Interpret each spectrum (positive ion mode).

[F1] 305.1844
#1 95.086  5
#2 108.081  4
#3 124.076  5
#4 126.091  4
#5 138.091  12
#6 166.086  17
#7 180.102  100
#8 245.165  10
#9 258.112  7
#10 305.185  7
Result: Assigned ions: 180.102 C10H14NO2+, 166.086 C9H12NO2+, 138.091 C8H12NO+. Composition C17H25N2O3+; not identified further. Confidence 0.98. tR 3.0 min.

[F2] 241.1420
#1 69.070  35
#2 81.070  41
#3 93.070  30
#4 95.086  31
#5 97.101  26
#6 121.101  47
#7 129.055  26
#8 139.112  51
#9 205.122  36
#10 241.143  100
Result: Composition C13H21O4+; not identified further. Confidence 0.99. tR 3.0 min.

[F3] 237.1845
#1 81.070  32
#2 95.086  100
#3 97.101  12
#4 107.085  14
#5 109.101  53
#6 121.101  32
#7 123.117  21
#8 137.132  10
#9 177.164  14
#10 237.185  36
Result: Ion C15H25O2+, likely [M+H]+ of C15H24O2; structure open. Confidence 0.87. tR 2.9 min.

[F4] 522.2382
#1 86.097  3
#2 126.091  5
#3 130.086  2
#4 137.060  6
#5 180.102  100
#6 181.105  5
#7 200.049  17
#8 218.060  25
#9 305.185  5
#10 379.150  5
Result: No confident match or formula. tR 2.9 min.

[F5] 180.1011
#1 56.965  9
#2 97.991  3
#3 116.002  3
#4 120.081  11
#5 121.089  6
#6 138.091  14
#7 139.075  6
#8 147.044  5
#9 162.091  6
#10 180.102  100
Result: Fragments: 162.091 C10H12NO+, 139.075 C8H11O2+, 138.091 C8H12NO+, 120.081 C8H10N+. Composition C10H14NO2+; not identified further. Confidence 0.99. tR 3.0 min.

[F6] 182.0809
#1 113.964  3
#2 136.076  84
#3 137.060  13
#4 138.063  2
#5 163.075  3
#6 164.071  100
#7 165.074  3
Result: Composition C9H12NO3+; not identified further. Confidence 1.00. tR 3.1 min.

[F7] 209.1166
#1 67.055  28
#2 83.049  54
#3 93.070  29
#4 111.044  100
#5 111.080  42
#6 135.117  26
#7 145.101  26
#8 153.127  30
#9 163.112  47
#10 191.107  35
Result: Composition C12H17O3+; not identified further. May be an in-source fragment. Confidence 1.00. tR 3.0 min.

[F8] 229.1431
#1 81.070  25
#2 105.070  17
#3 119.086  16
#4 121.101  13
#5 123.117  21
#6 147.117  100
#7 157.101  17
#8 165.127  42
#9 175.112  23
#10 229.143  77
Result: FA 12:2;O2, C12H20O4, [M+H]+ (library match). Only the carbons, unsaturation and extra oxygens of the chain are known. Compound class: fatty acid. tR 2.8 min.

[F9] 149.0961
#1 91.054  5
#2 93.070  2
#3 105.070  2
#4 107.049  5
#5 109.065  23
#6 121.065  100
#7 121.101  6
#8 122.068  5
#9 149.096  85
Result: Composition C10H13O+; not identified further. Confidence 1.00. tR 2.8 min.

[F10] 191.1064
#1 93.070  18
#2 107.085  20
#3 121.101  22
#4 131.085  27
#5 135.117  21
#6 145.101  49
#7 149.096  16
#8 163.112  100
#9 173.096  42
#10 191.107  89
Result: Peaks explained: 163.112 C11H15O+, 145.101 C11H13+. Composition C12H15O2+; not identified further. Confidence 1.00. tR 3.0 min.

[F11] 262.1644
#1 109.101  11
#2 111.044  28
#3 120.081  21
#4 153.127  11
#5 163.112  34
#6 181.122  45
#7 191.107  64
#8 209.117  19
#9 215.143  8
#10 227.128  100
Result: Composition C12H24NO5+; not identified further. Confidence 1.00. tR 3.0 min.

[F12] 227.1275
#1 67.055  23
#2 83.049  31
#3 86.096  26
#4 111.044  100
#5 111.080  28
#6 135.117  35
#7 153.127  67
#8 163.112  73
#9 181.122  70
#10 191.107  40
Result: Precursor ion composition C12H19O4+; no structure assigned. Co-elutes with F11, which gives this ion as a fragment: possibly formed in the source. tR 3.0 min.

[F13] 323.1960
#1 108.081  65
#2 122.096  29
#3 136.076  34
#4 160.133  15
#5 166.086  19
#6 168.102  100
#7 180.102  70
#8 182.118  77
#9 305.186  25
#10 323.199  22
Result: Assigned ions: 182.118 C10H16NO2+, 180.102 C10H14NO2+, 168.102 C9H14NO2+, 108.081 C7H10N+. Best ion formula, uncertain: C17H27N2O4+. Confidence 0.64. tR 2.8 min.

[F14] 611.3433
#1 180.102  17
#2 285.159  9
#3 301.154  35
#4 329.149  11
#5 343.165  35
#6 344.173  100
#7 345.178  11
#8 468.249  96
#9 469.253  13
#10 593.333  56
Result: Ion C33H47N4O7+, likely [M+H]+ of C33H46N4O7; structure open. Likely class: Tetrapyrroles and derivatives. Confidence 0.97. tR 3.1 min.

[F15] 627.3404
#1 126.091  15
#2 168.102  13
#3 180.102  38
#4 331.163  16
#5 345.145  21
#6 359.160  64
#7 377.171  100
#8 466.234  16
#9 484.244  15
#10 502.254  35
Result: Ion C33H47N4O8+, likely [M+H]+ of C33H46N4O8; structure open. Likely class: Tetrapyrroles and derivatives. Confidence 0.94. tR 3.1 min.

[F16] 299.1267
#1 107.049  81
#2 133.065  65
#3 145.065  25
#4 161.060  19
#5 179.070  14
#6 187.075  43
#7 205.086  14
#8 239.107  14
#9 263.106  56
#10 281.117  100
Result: Losses: H2O (water) to 281.117, H4O2 (two waters) to 263.106. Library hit: Enterolactone; C18H18O4; [M+H]+; O=C1OCC(Cc2cccc(O)c2)C1Cc1cccc(O)c1. Belongs to Lignans, neolignans and related compounds / Furanoid lignans. tR 2.8 min.

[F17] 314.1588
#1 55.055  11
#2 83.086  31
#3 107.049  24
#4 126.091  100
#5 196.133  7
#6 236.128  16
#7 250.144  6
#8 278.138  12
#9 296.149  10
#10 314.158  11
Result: Composition C15H24NO6+; not identified further. Likely class: Carboxylic acids and derivatives. Confidence 0.97. tR 2.8 min.

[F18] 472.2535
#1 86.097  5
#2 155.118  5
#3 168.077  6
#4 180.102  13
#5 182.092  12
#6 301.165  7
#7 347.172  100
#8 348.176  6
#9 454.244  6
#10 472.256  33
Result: No confident match or formula. tR 3.0 min.

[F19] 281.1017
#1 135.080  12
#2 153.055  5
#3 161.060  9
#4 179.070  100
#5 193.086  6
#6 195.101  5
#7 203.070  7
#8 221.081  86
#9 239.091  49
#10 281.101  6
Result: Ion C14H17O6+, likely [M+H]+ of C14H16O6; structure open. Confidence 0.86. tR 3.1 min.

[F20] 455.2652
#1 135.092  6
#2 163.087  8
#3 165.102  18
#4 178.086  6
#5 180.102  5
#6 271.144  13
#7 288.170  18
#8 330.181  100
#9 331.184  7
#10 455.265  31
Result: Fragments: 330.181 C18H24N3O3+, 288.170 C16H22N3O2+, 271.144 C16H19N2O2+, 165.102 C9H13N2O+. Composition C25H35N4O4+; not identified further. Confidence 0.91. tR 3.1 min.

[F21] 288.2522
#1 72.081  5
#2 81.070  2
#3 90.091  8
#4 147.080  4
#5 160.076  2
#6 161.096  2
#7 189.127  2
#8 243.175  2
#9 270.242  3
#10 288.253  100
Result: Main product ions: 270.242 C16H32NO2+, 90.091 C4H12NO+, 72.081 C4H10N+. Ion C16H34NO3+, likely [M+H]+ of C16H33NO3; structure open. Confidence 0.84. tR 3.0 min.

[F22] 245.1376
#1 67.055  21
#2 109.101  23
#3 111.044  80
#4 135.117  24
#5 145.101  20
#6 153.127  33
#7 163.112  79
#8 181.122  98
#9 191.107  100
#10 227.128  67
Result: Ion C12H21O5+, likely [M+H]+ of C12H20O5; structure open. Confidence 0.98. tR 3.0 min.
Possible structures for C12H20O5 [M+H]+ (probability): 0.18 4-Oxododecanedioic acid, O=C(O)CCCCCCCC(=O)CCC(=O)O; 0.82 none of these

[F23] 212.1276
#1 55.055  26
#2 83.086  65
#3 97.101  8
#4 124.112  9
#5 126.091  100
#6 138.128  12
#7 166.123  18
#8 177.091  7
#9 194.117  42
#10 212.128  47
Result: Fragments: 126.091 C7H12NO+, 83.086 C6H11+. Composition C11H18NO3+; not identified further. Confidence 1.00. tR 2.9 min.

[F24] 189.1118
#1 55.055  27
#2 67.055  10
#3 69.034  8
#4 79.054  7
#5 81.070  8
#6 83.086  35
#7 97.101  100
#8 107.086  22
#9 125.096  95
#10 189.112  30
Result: Ion C9H17O4+, likely [M+H]+ of C9H16O4; structure open. Likely class: Fatty Acyls. Confidence 0.98. tR 2.8 min.
Possible structures for C9H16O4 [M+H]+ (probability): 0.43 Azelaic acid, O=C(O)CCCCCCCC(=O)O; 0.03 3-ethylheptanedioic acid, CCC(CCCC(=O)O)CC(=O)O; 0.03 3,4-dimethylheptanedioic acid, CC(CCC(=O)O)C(C)CC(=O)O; 0.51 none of these

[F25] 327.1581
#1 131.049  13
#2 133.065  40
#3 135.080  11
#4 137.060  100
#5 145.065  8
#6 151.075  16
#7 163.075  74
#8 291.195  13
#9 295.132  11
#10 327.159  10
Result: Peaks explained: 295.132 C19H19O3+, 163.075 C10H11O2+, 151.075 C9H11O2+, 137.060 C8H9O2+, 133.065 C9H9O+, 131.049 C9H7O+. Composition C20H23O4+; not identified further. Confidence 1.00. tR 2.9 min.
Possible structures (probability): 0.30 Secoisolariciresinol, COc1cc(CC(CO)C(CO)Cc2ccc(O)c(OC)c2)ccc1O as [M+H-2H2O]+; 0.03 COc1ccc2c(c1)CC(C1COc3ccc(OC)cc3C1)CO2 as [M+H]+; 0.67 none of these

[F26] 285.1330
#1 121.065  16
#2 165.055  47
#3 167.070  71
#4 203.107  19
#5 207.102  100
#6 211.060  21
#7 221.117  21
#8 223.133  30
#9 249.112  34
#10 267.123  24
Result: Fragment formulas: 267.123 C14H19O5+, 249.112 C14H17O4+, 223.133 C13H19O3+, 207.102 C12H15O3+, 167.070 C9H11O3+, 165.055 C9H9O3+. Ion C14H21O6+, likely [M+H]+ of C14H20O6; structure open. Confidence 0.96. tR 3.1 min.
Possible structures for C14H20O6 [M+H]+ (probability): 0.21 Cc1c(CCCC(C)O)oc(CCC(=O)O)c1C(=O)O; 0.79 none of these

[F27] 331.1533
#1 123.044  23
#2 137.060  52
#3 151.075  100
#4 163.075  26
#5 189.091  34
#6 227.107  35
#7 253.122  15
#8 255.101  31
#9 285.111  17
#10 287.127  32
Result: Fragments: 151.075 C9H11O2+, 137.060 C8H9O2+. Composition C19H23O5+; not identified further. Confidence 1.00. tR 3.0 min.

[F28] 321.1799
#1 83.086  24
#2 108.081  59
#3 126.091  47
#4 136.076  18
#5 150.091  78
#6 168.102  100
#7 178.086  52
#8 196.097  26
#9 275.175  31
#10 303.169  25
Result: Composition C17H25N2O4+; not identified further. Confidence 1.00. tR 3.1 min.

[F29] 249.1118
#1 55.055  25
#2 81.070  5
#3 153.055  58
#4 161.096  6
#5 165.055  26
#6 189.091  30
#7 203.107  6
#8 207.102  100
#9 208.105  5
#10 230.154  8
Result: Assigned ions: 207.102 C12H15O3+, 189.091 C12H13O2+, 165.055 C9H9O3+, 153.055 C8H9O3+. Composition C14H17O4+; not identified further. Confidence 1.00. tR 3.1 min.

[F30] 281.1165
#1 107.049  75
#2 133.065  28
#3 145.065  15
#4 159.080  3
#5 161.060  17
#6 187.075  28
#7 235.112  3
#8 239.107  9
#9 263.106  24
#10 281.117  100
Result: Composition C18H17O3+; not identified further. Confidence 1.00. tR 2.8 min.

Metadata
Species: Homo sapiens
Instrument: Q Exactive
Clinical group: healthy
Method: C18 positive ESI, Q Exactive
Material: feces
Extract: ethanol-water (9:1)
Dataset: Amerindians UrbanizationGradient
Keywords: feces, urine, skin, urban
Accession: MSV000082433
